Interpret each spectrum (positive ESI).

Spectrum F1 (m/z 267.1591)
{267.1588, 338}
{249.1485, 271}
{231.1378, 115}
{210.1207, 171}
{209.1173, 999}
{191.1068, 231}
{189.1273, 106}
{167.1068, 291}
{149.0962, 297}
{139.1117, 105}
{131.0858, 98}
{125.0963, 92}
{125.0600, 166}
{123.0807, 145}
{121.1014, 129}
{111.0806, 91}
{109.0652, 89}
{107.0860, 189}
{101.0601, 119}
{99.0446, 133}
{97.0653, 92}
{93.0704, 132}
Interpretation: The ion is C15H23O4+. It comes off at 3.0 min.
Assigned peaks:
- 93.0704 = C7H9+
- 97.0653 = C6H9O+
- 99.0446 = C5H7O2+
- 101.0601 = C5H9O2+
- 107.0860 = C8H11+
- 109.0652 = C7H9O+
- 111.0806 = C7H11O+
- 121.1014 = C9H13+
- 123.0807 = C8H11O+
- 125.0600 = C7H9O2+
- 125.0963 = C8H13O+
- 131.0858 = C10H11+
- 139.1117 = C9H15O+
- 149.0962 = C10H13O+
- 167.1068 = C10H15O2+
- 189.1273 = C13H17O+
- 191.1068 = C12H15O2+
- 209.1173 = C12H17O3+
- 231.1378 = C15H19O2+
- 249.1485 = C15H21O3+
- 267.1588 = C15H23O4+ precursor

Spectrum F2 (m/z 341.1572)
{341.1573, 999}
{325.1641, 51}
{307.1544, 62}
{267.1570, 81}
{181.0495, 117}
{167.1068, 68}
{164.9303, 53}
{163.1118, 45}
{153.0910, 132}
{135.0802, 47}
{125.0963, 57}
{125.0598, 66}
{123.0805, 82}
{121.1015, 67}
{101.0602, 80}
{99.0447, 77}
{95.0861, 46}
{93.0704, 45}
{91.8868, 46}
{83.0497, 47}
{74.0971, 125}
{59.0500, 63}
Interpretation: C15H26NaO7+; most likely C15H26O7 as [M+Na]+. No structure assigned. This ion alone may not settle the call. It comes off at 3.0 min.
Assigned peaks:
- 59.0500 = C3H7O+
- 83.0497 = C5H7O+
- 93.0704 = C7H9+
- 95.0861 = C7H11+
- 99.0447 = C5H7O2+
- 101.0602 = C5H9O2+
- 121.1015 = C9H13+
- 123.0805 = C8H11O+
- 125.0598 = C7H9O2+
- 125.0963 = C8H13O+
- 135.0802 = C9H11O+
- 153.0910 = C9H13O2+
- 163.1118 = C11H15O+
- 167.1068 = C10H15O2+
- 181.0495 = C9H9O4+
- 267.1570 = C13H24NaO4+
- 341.1573 = C15H26NaO7+ precursor

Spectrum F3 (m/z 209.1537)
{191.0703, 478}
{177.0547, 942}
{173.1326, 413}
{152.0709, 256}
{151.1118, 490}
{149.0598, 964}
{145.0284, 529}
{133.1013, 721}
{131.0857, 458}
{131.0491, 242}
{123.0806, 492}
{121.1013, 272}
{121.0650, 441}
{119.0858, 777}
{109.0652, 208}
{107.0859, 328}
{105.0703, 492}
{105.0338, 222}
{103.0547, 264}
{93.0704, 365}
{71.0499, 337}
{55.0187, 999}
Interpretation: The ion is C13H21O2+. It comes off at 3.0 min.
Assigned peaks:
- 55.0187 = C3H3O+
- 71.0499 = C4H7O+
- 93.0704 = C7H9+
- 103.0547 = C8H7+
- 105.0338 = C7H5O+
- 105.0703 = C8H9+
- 107.0859 = C8H11+
- 109.0652 = C7H9O+
- 119.0858 = C9H11+
- 121.0650 = C8H9O+
- 121.1013 = C9H13+
- 123.0806 = C8H11O+
- 131.0857 = C10H11+
- 133.1013 = C10H13+
- 151.1118 = C10H15O+
- 173.1326 = C13H17+

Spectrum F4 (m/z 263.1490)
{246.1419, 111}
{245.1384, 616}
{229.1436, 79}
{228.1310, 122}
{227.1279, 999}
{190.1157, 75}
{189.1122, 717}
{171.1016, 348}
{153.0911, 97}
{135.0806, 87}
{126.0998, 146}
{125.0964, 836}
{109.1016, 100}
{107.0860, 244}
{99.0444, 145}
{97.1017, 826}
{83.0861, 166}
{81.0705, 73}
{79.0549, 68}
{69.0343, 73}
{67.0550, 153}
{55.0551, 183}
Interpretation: Level 3: C12H22O6 | [M+H]+ | MG 9:1;O2 or isomer. It comes off at 2.9 min.
Assigned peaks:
- 55.0551 = C4H7+
- 67.0550 = C5H7+
- 69.0343 = C4H5O+
- 79.0549 = C6H7+
- 81.0705 = C6H9+
- 83.0861 = C6H11+
- 97.1017 = C7H13+
- 107.0860 = C8H11+
- 109.1016 = C8H13+
- 125.0964 = C8H13O+
- 135.0806 = C9H11O+
- 153.0911 = C9H13O2+
- 171.1016 = C9H15O3+
- 189.1122 = C9H17O4+
- 227.1279 = C12H19O4+
- 245.1384 = C12H21O5+

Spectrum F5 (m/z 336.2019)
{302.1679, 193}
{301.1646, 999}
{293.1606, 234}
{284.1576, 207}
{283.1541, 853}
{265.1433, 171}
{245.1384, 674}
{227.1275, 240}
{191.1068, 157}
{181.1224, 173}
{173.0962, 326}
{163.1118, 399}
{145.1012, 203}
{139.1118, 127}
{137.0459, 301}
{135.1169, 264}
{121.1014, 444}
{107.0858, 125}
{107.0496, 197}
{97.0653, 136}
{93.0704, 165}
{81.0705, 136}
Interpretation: C15H30NO7+; most likely C15H26O7 as [M+NH4]+. No structure assigned. It comes off at 3.0 min.
Assigned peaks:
- 81.0705 = C6H9+
- 93.0704 = C7H9+
- 97.0653 = C6H9O+
- 107.0496 = C7H7O+
- 107.0858 = C8H11+
- 121.1014 = C9H13+
- 135.1169 = C10H15+
- 139.1118 = C9H15O+
- 145.1012 = C11H13+
- 163.1118 = C11H15O+
- 173.0962 = C12H13O+
- 181.1224 = C11H17O2+
- 191.1068 = C12H15O2+
- 227.1275 = C12H19O4+
- 245.1384 = C12H21O5+
- 265.1433 = C15H21O4+
- 283.1541 = C15H23O5+
- 293.1606 = C13H25O7+
- 301.1646 = C15H25O6+

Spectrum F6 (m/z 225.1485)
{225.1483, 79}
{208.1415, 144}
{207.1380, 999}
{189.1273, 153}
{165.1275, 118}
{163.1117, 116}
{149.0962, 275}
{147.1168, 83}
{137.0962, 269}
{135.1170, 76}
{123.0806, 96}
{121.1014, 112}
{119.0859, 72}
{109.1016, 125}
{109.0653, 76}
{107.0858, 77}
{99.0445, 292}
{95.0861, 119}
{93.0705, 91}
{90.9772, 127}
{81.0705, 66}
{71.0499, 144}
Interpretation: The ion is C13H21O3+. It comes off at 3.0 min.
Assigned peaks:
- 71.0499 = C4H7O+
- 81.0705 = C6H9+
- 93.0705 = C7H9+
- 95.0861 = C7H11+
- 99.0445 = C5H7O2+
- 107.0858 = C8H11+
- 109.0653 = C7H9O+
- 109.1016 = C8H13+
- 119.0859 = C9H11+
- 121.1014 = C9H13+
- 123.0806 = C8H11O+
- 135.1170 = C10H15+
- 137.0962 = C9H13O+
- 147.1168 = C11H15+
- 149.0962 = C10H13O+
- 163.1117 = C11H15O+
- 165.1275 = C11H17O+
- 189.1273 = C13H17O+
- 207.1380 = C13H19O2+
- 225.1483 = C13H21O3+ precursor

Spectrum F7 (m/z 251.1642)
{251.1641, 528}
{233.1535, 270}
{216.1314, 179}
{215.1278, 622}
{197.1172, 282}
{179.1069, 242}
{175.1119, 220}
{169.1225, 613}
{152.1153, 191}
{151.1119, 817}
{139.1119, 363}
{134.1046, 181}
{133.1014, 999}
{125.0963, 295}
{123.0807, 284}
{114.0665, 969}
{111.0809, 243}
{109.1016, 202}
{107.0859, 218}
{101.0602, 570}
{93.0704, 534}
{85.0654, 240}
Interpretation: The ion is C15H23O3+. It comes off at 3.0 min.
Assigned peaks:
- 85.0654 = C5H9O+
- 93.0704 = C7H9+
- 101.0602 = C5H9O2+
- 107.0859 = C8H11+
- 109.1016 = C8H13+
- 111.0809 = C7H11O+
- 123.0807 = C8H11O+
- 125.0963 = C8H13O+
- 133.1014 = C10H13+
- 139.1119 = C9H15O+
- 151.1119 = C10H15O+
- 169.1225 = C10H17O2+
- 175.1119 = C12H15O+
- 179.1069 = C11H15O2+
- 197.1172 = C11H17O3+
- 233.1535 = C15H21O2+
- 251.1641 = C15H23O3+ precursor

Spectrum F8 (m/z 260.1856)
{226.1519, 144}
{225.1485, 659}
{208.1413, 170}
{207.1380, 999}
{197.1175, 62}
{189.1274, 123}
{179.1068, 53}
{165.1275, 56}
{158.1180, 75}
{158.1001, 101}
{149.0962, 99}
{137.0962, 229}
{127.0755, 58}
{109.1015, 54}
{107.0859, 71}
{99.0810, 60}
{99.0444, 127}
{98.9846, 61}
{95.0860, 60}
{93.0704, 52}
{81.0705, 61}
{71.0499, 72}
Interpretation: C13H26NO4+; most likely C13H22O4 as [M+NH4]+. No structure assigned. It comes off at 3.0 min.
Assigned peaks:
- 71.0499 = C4H7O+
- 81.0705 = C6H9+
- 93.0704 = C7H9+
- 95.0860 = C7H11+
- 99.0444 = C5H7O2+
- 99.0810 = C6H11O+
- 107.0859 = C8H11+
- 109.1015 = C8H13+
- 127.0755 = C7H11O2+
- 137.0962 = C9H13O+
- 149.0962 = C10H13O+
- 158.1180 = C8H16NO2+
- 165.1275 = C11H17O+
- 179.1068 = C11H15O2+
- 189.1274 = C13H17O+
- 197.1175 = C11H17O3+
- 207.1380 = C13H19O2+
- 225.1485 = C13H21O3+

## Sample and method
Source: Homo sapiens
MS platform: Q Exactive
Study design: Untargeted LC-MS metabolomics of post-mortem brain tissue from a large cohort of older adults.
Run details: material: brain tissue
Data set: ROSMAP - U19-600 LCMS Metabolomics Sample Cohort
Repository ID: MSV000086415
